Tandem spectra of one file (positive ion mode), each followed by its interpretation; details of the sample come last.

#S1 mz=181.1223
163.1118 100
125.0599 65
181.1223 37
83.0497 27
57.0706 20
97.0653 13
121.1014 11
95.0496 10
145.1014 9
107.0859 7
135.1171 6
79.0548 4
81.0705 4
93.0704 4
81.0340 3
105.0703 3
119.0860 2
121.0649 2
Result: Ion formula C11H17O2+; adduct and structure open. (p = 1.00). Retention time: 4.8 min.
Annotated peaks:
181.1223: C11H17O2+ precursor
163.1118: C11H15O+ (H2O lost)
145.1014: C11H13+ (2 H2O lost)
135.1171: C10H15+ (CH2O2 lost)
125.0599: C7H9O2+ (C4H8 lost)
121.1014: C9H13+ (C2H4O2 lost)
107.0859: C8H11+ (C3H6O2 lost)
97.0653: C6H9O+ (C5H8O lost)
95.0496: C6H7O+ (C5H10O lost)
83.0497: C5H7O+ (C6H10O lost)
79.0548: C6H7+
57.0706: C4H9+

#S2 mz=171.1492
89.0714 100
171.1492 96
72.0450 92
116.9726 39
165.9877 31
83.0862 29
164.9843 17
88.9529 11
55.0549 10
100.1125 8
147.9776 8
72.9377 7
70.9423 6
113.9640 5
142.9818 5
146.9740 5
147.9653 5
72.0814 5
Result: C9H19N2O+; most likely C9H18N2O as [M+H]+. No structure assigned. (p = 0.94). Retention time: 0.3 min.
Annotated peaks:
171.1492: C9H19N2O+ precursor
100.1125: C6H14N+ (C3H5NO lost)
89.0714: C3H9N2O+ (C6H10 lost)
83.0862: C6H11+ (C3H8N2O lost)
72.0814: C4H10N+ (C5H9NO lost)
72.0450: C3H6NO+ (C6H13N lost)
55.0549: C4H7+
Chance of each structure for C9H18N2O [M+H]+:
3-Cyclohexyl-1,1-dimethylurea, CN(C)C(=O)NC1CCCCC1: 0.28
something else: 0.72

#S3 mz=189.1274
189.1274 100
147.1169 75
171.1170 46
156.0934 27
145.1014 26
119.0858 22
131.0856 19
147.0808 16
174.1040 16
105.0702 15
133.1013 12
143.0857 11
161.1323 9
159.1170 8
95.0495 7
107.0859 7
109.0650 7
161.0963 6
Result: Ion formula C13H17O+; adduct and structure open. (p = 1.00). Retention time: 6.1 min.
Annotated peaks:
189.1274: C13H17O+ precursor
174.1040: C12H14O+•
171.1170: C13H15+ (H2O lost)
161.1323: C12H17+ (CO lost)
161.0963: C11H13O+ (C2H4 lost)
159.1170: C12H15+ (CH2O lost)
156.0934: C12H12+•
147.1169: C11H15+ (C2H2O lost)
147.0808: C10H11O+ (C3H6 lost)
145.1014: C11H13+ (C2H4O lost)
143.0857: C11H11+ (C2H6O lost)
133.1013: C10H13+ (C3H4O lost)
131.0856: C10H11+ (C3H6O lost)
119.0858: C9H11+ (C4H6O lost)
109.0650: C7H9O+ (C6H8 lost)
107.0859: C8H11+ (C5H6O lost)
105.0702: C8H9+ (C5H8O lost)
95.0495: C6H7O+ (C7H10 lost)

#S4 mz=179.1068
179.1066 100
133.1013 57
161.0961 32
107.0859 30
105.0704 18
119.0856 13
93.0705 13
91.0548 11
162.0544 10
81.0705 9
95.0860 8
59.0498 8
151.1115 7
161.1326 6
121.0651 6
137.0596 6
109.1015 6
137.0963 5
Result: Ion formula C11H15O2+; adduct and structure open. (p = 1.00). Retention time: 5.7 min.
Annotated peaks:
179.1066: C11H15O2+ precursor
161.0961: C11H13O+ (H2O lost)
151.1115: C10H15O+ (CO lost)
137.0963: C9H13O+ (C2H2O lost)
137.0596: C8H9O2+ (C3H6 lost)
133.1013: C10H13+ (CH2O2 lost)
121.0651: C8H9O+ (C3H6O lost)
119.0856: C9H11+ (C2H4O2 lost)
109.1015: C8H13+ (C3H2O2 lost)
107.0859: C8H11+ (C3H4O2 lost)
105.0704: C8H9+ (C3H6O2 lost)
95.0860: C7H11+ (C4H4O2 lost)
93.0705: C7H9+ (C4H6O2 lost)
91.0548: C7H7+ (C4H8O2 lost)
81.0705: C6H9+ (C5H6O2 lost)
59.0498: C3H7O+

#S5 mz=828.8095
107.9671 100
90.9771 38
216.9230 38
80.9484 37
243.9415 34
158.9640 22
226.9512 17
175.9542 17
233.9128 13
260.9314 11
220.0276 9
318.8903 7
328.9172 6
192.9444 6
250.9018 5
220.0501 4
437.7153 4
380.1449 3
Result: Unknown. Retention time: 0.9 min.

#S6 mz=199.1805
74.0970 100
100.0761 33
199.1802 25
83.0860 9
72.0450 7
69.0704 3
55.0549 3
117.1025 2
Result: C11H23N2O+; most likely C11H22N2O as [M+H]+. No structure assigned. Likely class: Organic carbonic acids and derivatives. (p = 0.96). Retention time: 0.1 min.
Annotated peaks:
199.1802: C11H23N2O+ precursor
100.0761: C5H10NO+ (C6H13N lost)
83.0860: C6H11+
74.0970: C4H12N+
72.0450: C3H6NO+
Chance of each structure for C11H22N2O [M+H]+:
3-cyclohexyl-1,1-diethylurea, CCN(CC)C(=O)NC1CCCCC1: 0.20
something else: 0.80

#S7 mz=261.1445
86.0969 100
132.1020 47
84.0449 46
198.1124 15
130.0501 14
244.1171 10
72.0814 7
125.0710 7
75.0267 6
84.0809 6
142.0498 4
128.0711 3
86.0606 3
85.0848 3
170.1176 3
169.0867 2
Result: Putatively gamma-Glutamylleucine (C11H20N2O5, [M+H]+): CC(C)CC(NC(=O)CCC(N)C(=O)O)C(=O)O Isomers are not excluded. Belongs to Organic acids and derivatives > Carboxylic acids and derivatives. Retention time: 2.4 min.
Annotated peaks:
198.1124: C10H16NO3+ (CH5NO2 lost)
170.1176: C9H16NO2+ (C2H5NO3 lost)
169.0867: C9H13O3+ (C2H8N2O2 lost)
142.0498: C6H8NO3+
132.1020: C6H14NO2+
130.0501: C5H8NO3+
86.0969: C5H12N+
86.0606: C4H8NO+
84.0449: C4H6NO+

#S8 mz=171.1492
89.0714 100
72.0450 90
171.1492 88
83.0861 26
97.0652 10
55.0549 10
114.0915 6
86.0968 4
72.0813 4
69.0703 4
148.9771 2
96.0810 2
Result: C9H19N2O+; most likely C9H18N2O as [M+H]+. No structure assigned. (p = 0.94). Retention time: 1.5 min.
Annotated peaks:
171.1492: C9H19N2O+ precursor
114.0915: C6H12NO+ (C3H7N lost)
97.0652: C6H9O+ (C3H10N2 lost)
89.0714: C3H9N2O+ (C6H10 lost)
86.0968: C5H12N+ (C4H7NO lost)
83.0861: C6H11+ (C3H8N2O lost)
72.0450: C3H6NO+ (C6H13N lost)
55.0549: C4H7+
Chance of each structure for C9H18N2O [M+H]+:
3-Cyclohexyl-1,1-dimethylurea, CN(C)C(=O)NC1CCCCC1: 0.38
something else: 0.62

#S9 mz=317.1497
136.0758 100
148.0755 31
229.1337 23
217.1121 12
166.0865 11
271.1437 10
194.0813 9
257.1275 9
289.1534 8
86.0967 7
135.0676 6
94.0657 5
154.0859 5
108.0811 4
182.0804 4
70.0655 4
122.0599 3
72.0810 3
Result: Ion formula C17H21N2O4+; adduct and structure open. Likely class: Tetrapyrroles and derivatives. (p = 1.00). Retention time: 4.7 min.
Annotated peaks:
229.1337: C14H17N2O+ (C3H4O3 lost)
194.0813: C10H12NO3+
166.0865: C9H12NO2+
154.0859: C8H12NO2+
148.0755: C9H10NO+
136.0758: C8H10NO+
108.0811: C7H10N+
94.0657: C6H8N+
86.0967: C5H12N+

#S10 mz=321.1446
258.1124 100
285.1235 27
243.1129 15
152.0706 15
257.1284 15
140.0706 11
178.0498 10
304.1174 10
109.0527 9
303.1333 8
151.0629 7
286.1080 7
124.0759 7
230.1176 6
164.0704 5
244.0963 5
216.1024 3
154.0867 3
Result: Ion formula C16H21N2O5+; adduct and structure open. (p = 0.99). Retention time: 5.3 min.
Annotated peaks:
286.1080: C16H16NO4+ (H2O + NH3 lost)
285.1235: C16H17N2O3+ (2 H2O lost)
258.1124: C15H16NO3+ (CH5NO2 lost)
257.1284: C15H17N2O2+ (CH2O2 + H2O lost)
243.1129: C14H15N2O2+ (C2H6O3 lost)
230.1176: C14H16NO2+ (C2H5NO3 lost)
178.0498: C9H8NO3+
164.0704: C9H10NO2+
152.0706: C8H10NO2+
140.0706: C7H10NO2+
124.0759: C7H10NO+

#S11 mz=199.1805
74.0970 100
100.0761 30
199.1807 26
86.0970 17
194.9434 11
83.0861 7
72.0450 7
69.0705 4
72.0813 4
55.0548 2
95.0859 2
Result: C11H23N2O+; most likely C11H22N2O as [M+H]+. No structure assigned. Likely class: Organic carbonic acids and derivatives. (p = 0.94). Retention time: 1.5 min.
Annotated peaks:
199.1807: C11H23N2O+ precursor
100.0761: C5H10NO+ (C6H13N lost)
86.0970: C5H12N+
83.0861: C6H11+
74.0970: C4H12N+
72.0813: C4H10N+
72.0450: C3H6NO+
69.0705: C5H9+
Chance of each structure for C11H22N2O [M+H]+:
3-cyclohexyl-1,1-diethylurea, CCN(CC)C(=O)NC1CCCCC1: 0.20
something else: 0.80

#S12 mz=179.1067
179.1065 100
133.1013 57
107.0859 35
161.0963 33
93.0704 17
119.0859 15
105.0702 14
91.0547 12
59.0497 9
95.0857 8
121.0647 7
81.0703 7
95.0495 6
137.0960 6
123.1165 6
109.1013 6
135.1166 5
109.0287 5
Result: Ion formula C11H15O2+; adduct and structure open. (p = 1.00). Retention time: 5.2 min.
Annotated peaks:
179.1065: C11H15O2+ precursor
161.0963: C11H13O+ (H2O lost)
137.0960: C9H13O+ (C2H2O lost)
135.1166: C10H15+ (CO2 lost)
133.1013: C10H13+ (CH2O2 lost)
123.1165: C9H15+ (C2O2 lost)
121.0647: C8H9O+ (C3H6O lost)
119.0859: C9H11+ (C2H4O2 lost)
109.1013: C8H13+ (C3H2O2 lost)
109.0287: C6H5O2+ (C5H10 lost)
107.0859: C8H11+ (C3H4O2 lost)
105.0702: C8H9+ (C3H6O2 lost)
95.0857: C7H11+ (C4H4O2 lost)
95.0495: C6H7O+ (C5H8O lost)
93.0704: C7H9+ (C4H6O2 lost)
91.0547: C7H7+ (C4H8O2 lost)
81.0703: C6H9+ (C5H6O2 lost)
59.0497: C3H7O+

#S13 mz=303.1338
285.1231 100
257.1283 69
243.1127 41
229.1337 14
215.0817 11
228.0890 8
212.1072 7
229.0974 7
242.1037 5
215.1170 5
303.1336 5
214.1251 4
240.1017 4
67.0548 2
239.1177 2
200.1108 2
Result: C16H19N2O4+; most likely C16H18N2O4 as [M+H]+. No structure assigned. (p = 0.97). Retention time: 6.0 min.
Annotated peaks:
303.1336: C16H19N2O4+ precursor
285.1231: C16H17N2O3+ (H2O lost)
257.1283: C15H17N2O2+ (CH2O2 lost)
243.1127: C14H15N2O2+ (C2H4O2 lost)
229.1337: C14H17N2O+ (C2H2O3 lost)
229.0974: C13H13N2O2+ (C3H6O2 lost)
215.0817: C12H11N2O2+ (C4H8O2 lost)
212.1072: C14H14NO+ (C2H5NO3 lost)
Chance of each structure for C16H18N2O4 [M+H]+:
C=CC1=C(C)C(=CC2=C(C)C(CCC(=O)O)C(=O)N2)NC1=O: 0.26
C=CC1=C(C)C(=O)NC1=CC1=C(C)C(CCC(=O)O)C(=O)N1: 0.26
something else: 0.48

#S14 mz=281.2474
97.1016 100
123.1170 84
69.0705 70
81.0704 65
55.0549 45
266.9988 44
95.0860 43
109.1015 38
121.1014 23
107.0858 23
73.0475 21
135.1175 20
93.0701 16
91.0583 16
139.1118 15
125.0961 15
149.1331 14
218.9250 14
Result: Ion formula C18H33O2+; adduct and structure open. Likely class: Fatty Acyls. (p = 1.00). Retention time: 5.6 min.
Annotated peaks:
149.1331: C11H17+
139.1118: C9H15O+
135.1175: C10H15+
125.0961: C8H13O+
123.1170: C9H15+
121.1014: C9H13+
109.1015: C8H13+
107.0858: C8H11+
97.1016: C7H13+
95.0860: C7H11+
93.0701: C7H9+
81.0704: C6H9+
69.0705: C5H9+
55.0549: C4H7+

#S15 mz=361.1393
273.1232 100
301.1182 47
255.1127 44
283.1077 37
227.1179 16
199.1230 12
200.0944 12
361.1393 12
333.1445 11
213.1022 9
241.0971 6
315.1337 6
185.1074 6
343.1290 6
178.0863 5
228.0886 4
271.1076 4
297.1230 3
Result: C18H21N2O6+; most likely C18H20N2O6 as [M+H]+. No structure assigned. (p = 0.97). Retention time: 5.3 min.
Annotated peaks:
361.1393: C18H21N2O6+ precursor
343.1290: C18H19N2O5+ (H2O lost)
333.1445: C17H21N2O5+ (CO lost)
301.1182: C16H17N2O4+ (C2H4O2 lost)
283.1077: C16H15N2O3+ (C2H6O3 lost)
273.1232: C15H17N2O3+ (C3H4O3 lost)
255.1127: C15H15N2O2+
241.0971: C14H13N2O2+
227.1179: C14H15N2O+
213.1022: C13H13N2O+
200.0944: C12H12N2O+•
199.1230: C13H15N2+
185.1074: C12H13N2+
178.0863: C10H12NO2+
Chance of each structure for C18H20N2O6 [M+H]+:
CC1=C(CCC(=O)O)C(=Cc2[nH]c(C=O)c(C)c2CCC(=O)O)NC1=O (in silico): 0.09
Cc1c(-c2[nH]c(C=O)c(CCC(=O)O)c2C)[nH]c(C=O)c1CCC(=O)O (in silico): 0.03
Cc1c(C=O)[nH]c(-c2[nH]c(C=O)c(C)c2CCC(=O)O)c1CCC(=O)O (in silico): 0.03
something else: 0.85

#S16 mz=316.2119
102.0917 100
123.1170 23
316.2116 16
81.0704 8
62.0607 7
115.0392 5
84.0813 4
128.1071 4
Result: C16H30NO5+; most likely C16H29NO5 as [M+H]+. No structure assigned. Likely class: Fatty Acyls. (p = 0.91). Retention time: 2.7 min.
Annotated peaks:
316.2116: C16H30NO5+ precursor
128.1071: C7H14NO+
123.1170: C9H15+
115.0392: C5H7O3+
102.0917: C5H12NO+
84.0813: C5H10N+
81.0704: C6H9+
62.0607: C2H8NO+
Chance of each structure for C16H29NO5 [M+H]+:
COC(=O)CCC(=O)OCCN1C(C)(C)CC(O)CC1(C)C: 0.11
CC1(C)CC(OC(=O)CCCC(=O)O)CC(C)(C)N1CCO (in silico): 0.03
COC(=O)CCC(=O)OC1CC(C)(C)N(CCO)C(C)(C)C1 (in silico): 0.03
something else: 0.83

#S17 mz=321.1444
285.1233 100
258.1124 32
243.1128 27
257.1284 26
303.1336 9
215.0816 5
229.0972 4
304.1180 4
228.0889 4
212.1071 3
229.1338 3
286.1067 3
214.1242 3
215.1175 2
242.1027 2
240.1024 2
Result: C16H21N2O5+; most likely C16H20N2O5 as [M+H]+. No structure assigned. (p = 0.89). Retention time: 6.0 min.
Annotated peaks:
304.1180: C16H18NO5+ (NH3 lost)
285.1233: C16H17N2O3+ (2 H2O lost)
258.1124: C15H16NO3+ (CH5NO2 lost)
257.1284: C15H17N2O2+ (CH2O2 + H2O lost)
243.1128: C14H15N2O2+ (C2H6O3 lost)
229.0972: C13H13N2O2+ (C3H8O3 lost)
215.0816: C12H11N2O2+

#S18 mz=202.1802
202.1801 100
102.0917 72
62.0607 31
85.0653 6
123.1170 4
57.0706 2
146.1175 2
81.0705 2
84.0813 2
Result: 4-Hydroxy-1-(2-hydroxyethyl)-2,2,6,6-tetramethylpiperidine, C11H23NO2, [M+H]+, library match (level 2). SMILES CC1(C)CC(O)CC(C)(C)N1CCO A positional isomer or stereoisomer could give the same spectrum. Retention time: 1.1 min.
Annotated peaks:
202.1801: C11H24NO2+ precursor
146.1175: C7H16NO2+ (C4H8 lost)
123.1170: C9H15+ (C2H9NO2 lost)
102.0917: C5H12NO+
85.0653: C5H9O+
84.0813: C5H10N+ tetrahydropyridinium (piperidine type)
81.0705: C6H9+
62.0607: C2H8NO+

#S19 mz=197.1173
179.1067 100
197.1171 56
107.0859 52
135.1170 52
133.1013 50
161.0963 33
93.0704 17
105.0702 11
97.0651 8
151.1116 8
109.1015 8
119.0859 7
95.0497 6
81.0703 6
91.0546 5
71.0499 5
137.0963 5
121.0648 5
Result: [M+H]+ of Loliolide (C11H16O3); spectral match. CC1(C)CC(O)CC2(C)OC(=O)C=C12. Compound class: Organoheterocyclic compounds > Benzofurans. Retention time: 5.2 min.
Annotated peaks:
197.1171: C11H17O3+ precursor
179.1067: C11H15O2+ (H2O lost)
161.0963: C11H13O+ (2 H2O lost)
151.1116: C10H15O+ (CH2O2 lost)
137.0963: C9H13O+ (C2H4O2 lost)
135.1170: C10H15+ (CH2O3 lost)
133.1013: C10H13+ (CH2O2 + H2O lost)
121.0648: C8H9O+ (C3H8O2 lost)
119.0859: C9H11+ (C2H6O3 lost)
109.1015: C8H13+ (C3H4O3 lost)
107.0859: C8H11+ (C3H6O3 lost)
105.0702: C8H9+ (C3H8O3 lost)
95.0497: C6H7O+
93.0704: C7H9+
91.0546: C7H7+
81.0703: C6H9+

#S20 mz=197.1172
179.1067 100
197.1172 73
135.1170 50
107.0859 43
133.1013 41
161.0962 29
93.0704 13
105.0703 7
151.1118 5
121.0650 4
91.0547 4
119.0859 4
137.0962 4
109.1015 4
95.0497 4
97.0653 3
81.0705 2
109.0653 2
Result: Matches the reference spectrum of Loliolide. Formula C11H16O3, ion [M+H]+, structure CC1(C)CC(O)CC2(C)OC(=O)C=C12. Class: Organoheterocyclic compounds > Benzofurans. Retention time: 5.7 min.
Annotated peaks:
197.1172: C11H17O3+ precursor
179.1067: C11H15O2+ (H2O lost)
161.0962: C11H13O+ (2 H2O lost)
151.1118: C10H15O+ (CH2O2 lost)
137.0962: C9H13O+ (C2H4O2 lost)
135.1170: C10H15+ (CH2O3 lost)
133.1013: C10H13+ (CH2O2 + H2O lost)
121.0650: C8H9O+ (C3H8O2 lost)
119.0859: C9H11+ (C2H6O3 lost)
109.1015: C8H13+ (C3H4O3 lost)
109.0653: C7H9O+ (C4H8O2 lost)
107.0859: C8H11+ (C3H6O3 lost)
105.0703: C8H9+ (C3H8O3 lost)
95.0497: C6H7O+
93.0704: C7H9+
91.0547: C7H7+
81.0705: C6H9+

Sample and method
Organism or sample type: Mastigocladus laminosus SAG 4.840
Acquired on: Q Exactive HF
Extract: solid phase extraction
Setting: shaking flask culture
Material: culture supernatant
Title: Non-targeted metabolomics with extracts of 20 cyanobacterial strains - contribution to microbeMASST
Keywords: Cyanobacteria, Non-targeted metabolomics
